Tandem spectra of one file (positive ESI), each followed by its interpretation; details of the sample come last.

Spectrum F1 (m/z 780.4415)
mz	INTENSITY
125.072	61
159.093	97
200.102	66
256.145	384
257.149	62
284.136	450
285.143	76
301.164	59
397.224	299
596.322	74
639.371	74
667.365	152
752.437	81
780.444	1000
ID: Likely formula C39H57N9O8 ([M+H]+, ion C39H58N9O8+). Likely class: Carboxylic acids and derivatives. Estimated probability 0.94. Eluted at 283 s.
Annotated peaks: 125.072 C6H9N2O+ | 159.093 C10H11N2+ | 200.102 C8H14N3O3+ | 256.145 C15H18N3O+ | 780.444 C39H58N9O8+ (precursor)

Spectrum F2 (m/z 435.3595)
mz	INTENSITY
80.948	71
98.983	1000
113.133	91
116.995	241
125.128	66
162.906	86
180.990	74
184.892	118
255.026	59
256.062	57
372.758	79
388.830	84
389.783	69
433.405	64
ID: The ion is C24H52O4P+. Likely class: Organic phosphoric acids and derivatives. Estimated probability 0.99. Eluted at 741 s.
Annotated peaks: 98.983 H4O4P+ | 113.133 C8H17+
Structure candidates for C24H51O4P [M+H]+, most likely first: Tris(2-ethylhexyl)phosphate, CCCCC(CC)COP(=O)(OCC(CC)CCCC)OCC(CC)CCCC 25% | not listed 75%

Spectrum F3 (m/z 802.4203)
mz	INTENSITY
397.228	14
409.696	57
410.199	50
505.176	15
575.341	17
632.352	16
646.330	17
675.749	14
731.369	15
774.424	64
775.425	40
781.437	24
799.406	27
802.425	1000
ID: Likely formula C39H57N9O8 ([M+Na]+, ion C39H57N9NaO8+). Another ion of the same compound would help confirm this. Estimated probability 0.90. Eluted at 284 s.
Annotated peaks: 774.424 C38H57N9NaO7+ (CO lost) | 802.425 C39H57N9NaO8+ (precursor)

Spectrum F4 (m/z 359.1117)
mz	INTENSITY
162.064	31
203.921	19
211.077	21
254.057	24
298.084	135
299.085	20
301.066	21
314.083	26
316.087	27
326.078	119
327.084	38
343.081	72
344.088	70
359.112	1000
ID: Likely formula C19H18O7 ([M+H]+, ion C19H19O7+). Likely class: Flavonoids. Estimated probability 0.91. Eluted at 335 s.
Annotated peaks: 211.077 C14H11O2+ | 343.081 C18H15O7+ (CH4 lost) | 359.112 C19H19O7+ (precursor)
Structure candidates for C19H18O7 [M+H]+, most likely first: COc1cc(OC)c2c(=O)c(O)c(-c3ccc(OC)c(OC)c3)oc2c1 27% | COc1cc(-c2cc(=O)c3c(O)c(C)c(O)cc3o2)cc(OC)c1OC 5% | COc1ccc(-c2oc3cc(OC)c(OC)c(O)c3c(=O)c2C)cc1O 4% | 3-hydroxy-7,3',4',5'-tetramethoxyflavone, COc1ccc2c(=O)c(O)c(-c3cc(OC)c(OC)c(OC)c3)oc2c1 3% | not listed 61%

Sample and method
Species: Citrus sinensis
Instrument: maXis 4G
Preparation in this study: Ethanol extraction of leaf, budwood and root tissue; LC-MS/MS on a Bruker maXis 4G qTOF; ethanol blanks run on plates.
Material: Budwood
Health: Survivor
Setting: orchard grove
Extract: ethanol
Genotype: rootstock Swingle
Strain: Hamlin scion
Disease rating: 1
Dataset: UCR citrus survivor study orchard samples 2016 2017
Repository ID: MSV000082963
